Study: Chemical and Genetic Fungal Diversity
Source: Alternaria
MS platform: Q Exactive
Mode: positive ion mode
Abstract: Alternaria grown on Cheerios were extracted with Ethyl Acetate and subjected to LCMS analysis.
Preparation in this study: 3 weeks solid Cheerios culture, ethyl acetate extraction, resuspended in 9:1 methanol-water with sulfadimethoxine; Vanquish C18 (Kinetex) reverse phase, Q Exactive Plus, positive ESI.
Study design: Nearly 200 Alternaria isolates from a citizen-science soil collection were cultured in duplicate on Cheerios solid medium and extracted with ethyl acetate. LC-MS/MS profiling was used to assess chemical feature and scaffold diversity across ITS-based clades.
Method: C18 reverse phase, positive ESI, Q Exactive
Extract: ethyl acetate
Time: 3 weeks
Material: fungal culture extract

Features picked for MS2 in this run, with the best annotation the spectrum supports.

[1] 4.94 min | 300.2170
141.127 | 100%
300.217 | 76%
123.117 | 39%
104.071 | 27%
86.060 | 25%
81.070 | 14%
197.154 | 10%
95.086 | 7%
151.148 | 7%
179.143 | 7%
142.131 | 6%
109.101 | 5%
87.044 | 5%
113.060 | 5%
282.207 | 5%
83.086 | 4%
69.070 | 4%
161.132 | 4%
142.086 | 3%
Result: Ion C16H30NO4+, likely [M+H]+ of C16H29NO4; structure open. Likely class: Carboxylic acids and derivatives. Confidence 0.85.
Assigned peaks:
  69.070 C5H9+
  81.070 C6H9+
  83.086 C6H11+
  86.060 C4H8NO+
  87.044 C4H7O2+
  95.086 C7H11+
  104.071 C4H10NO2+
  109.101 C8H13+
  113.060 C6H9O2+
  141.127 C9H17O+
  151.148 C11H19+
  179.143 C12H19O+
  197.154 C12H21O2+
  282.207 C16H28NO3+
  300.217 C16H30NO4+ (precursor)

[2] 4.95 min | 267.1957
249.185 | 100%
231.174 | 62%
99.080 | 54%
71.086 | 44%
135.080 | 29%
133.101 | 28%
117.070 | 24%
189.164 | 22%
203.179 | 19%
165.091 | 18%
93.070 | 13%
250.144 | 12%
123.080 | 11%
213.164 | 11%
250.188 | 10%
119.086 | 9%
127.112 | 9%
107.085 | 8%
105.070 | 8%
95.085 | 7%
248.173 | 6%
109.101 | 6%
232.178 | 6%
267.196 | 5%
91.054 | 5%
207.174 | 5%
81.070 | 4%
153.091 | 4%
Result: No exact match. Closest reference: FA 18:2;O ([M+H]+ 297.2424), shifted by -30.0470 (-C2H6). So [M+H]+ of C16H26O3. The scaffold is a hypothesis.
Assigned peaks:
  81.070 C6H9+
  91.054 C7H7+
  93.070 C7H9+
  95.085 C7H11+
  99.080 C6H11O+
  105.070 C8H9+
  107.085 C8H11+
  109.101 C8H13+
  117.070 C9H9+
  119.086 C9H11+
  123.080 C8H11O+
  127.112 C8H15O+
  135.080 C9H11O+
  165.091 C10H13O2+
  203.179 C15H23+
  213.164 C16H21+
  231.174 C16H23O+
  249.185 C16H25O2+
  267.196 C16H27O3+ (precursor)

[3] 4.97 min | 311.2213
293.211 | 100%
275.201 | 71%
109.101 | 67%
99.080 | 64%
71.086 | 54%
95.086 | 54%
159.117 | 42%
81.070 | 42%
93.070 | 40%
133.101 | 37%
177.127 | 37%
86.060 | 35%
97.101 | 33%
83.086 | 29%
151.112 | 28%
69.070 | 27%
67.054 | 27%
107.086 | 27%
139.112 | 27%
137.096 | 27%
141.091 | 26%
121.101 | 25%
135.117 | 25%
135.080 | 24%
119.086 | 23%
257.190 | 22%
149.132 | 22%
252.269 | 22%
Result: Ion formula C18H31O4+; adduct and structure open. Confidence 1.00.
Assigned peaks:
  67.054 C5H7+
  69.070 C5H9+
  71.086 C5H11+
  81.070 C6H9+
  83.086 C6H11+
  93.070 C7H9+
  95.086 C7H11+
  97.101 C7H13+
  99.080 C6H11O+
  107.086 C8H11+
  109.101 C8H13+
  119.086 C9H11+
  135.080 C9H11O+
  137.096 C9H13O+
  139.112 C9H15O+
  141.091 C8H13O2+
  149.132 C11H17+
  151.112 C10H15O+
  159.117 C12H15+
  177.127 C12H17O+
  257.190 C18H25O+
  275.201 C18H27O2+
  293.211 C18H29O3+

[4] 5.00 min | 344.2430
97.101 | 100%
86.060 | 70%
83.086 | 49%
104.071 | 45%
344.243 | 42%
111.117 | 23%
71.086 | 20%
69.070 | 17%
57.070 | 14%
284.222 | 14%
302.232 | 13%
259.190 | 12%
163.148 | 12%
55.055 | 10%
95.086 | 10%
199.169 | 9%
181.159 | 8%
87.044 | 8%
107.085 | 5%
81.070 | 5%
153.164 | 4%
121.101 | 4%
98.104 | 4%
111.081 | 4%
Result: Ion C18H34NO5+, likely [M+H]+ of C18H33NO5; structure open. Likely class: Carboxylic acids and derivatives. Confidence 0.95.
Assigned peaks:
  55.055 C4H7+
  57.070 C4H9+
  69.070 C5H9+
  71.086 C5H11+
  81.070 C6H9+
  83.086 C6H11+
  86.060 C4H8NO+
  87.044 C4H7O2+
  95.086 C7H11+
  97.101 C7H13+
  104.071 C4H10NO2+
  107.085 C8H11+
  111.117 C8H15+
  153.164 C11H21+
  163.148 C12H19+
  181.159 C12H21O+
  199.169 C12H23O2+
  259.190 C14H27O4+
  284.222 C16H30NO3+
  302.232 C16H32NO4+
  344.243 C18H34NO5+ (precursor)

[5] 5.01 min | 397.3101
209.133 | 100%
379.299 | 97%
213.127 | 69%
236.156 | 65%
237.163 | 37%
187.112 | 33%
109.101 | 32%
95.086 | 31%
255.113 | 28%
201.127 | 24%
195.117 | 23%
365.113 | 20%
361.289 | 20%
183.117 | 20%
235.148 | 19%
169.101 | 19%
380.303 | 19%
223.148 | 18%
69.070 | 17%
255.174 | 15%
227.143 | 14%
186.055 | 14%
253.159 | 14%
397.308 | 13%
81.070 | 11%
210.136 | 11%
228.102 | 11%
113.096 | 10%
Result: Ion formula C27H41O2+; adduct and structure open. Likely class: Steroids and steroid derivatives. Confidence 0.93.
Assigned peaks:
  69.070 C5H9+
  81.070 C6H9+
  95.086 C7H11+
  109.101 C8H13+
  113.096 C7H13O+
  169.101 C13H13+
  183.117 C14H15+
  187.112 C13H15O+
  195.117 C15H15+
  201.127 C14H17O+
  209.133 C16H17+
  213.127 C15H17O+
  223.148 C17H19+
  227.143 C16H19O+
  236.156 C18H20+•
  237.163 C18H21+
  253.159 C18H21O+
  255.174 C18H23O+
  361.289 C27H37+
  379.299 C27H39O+
  397.308 C27H41O2+ (precursor)
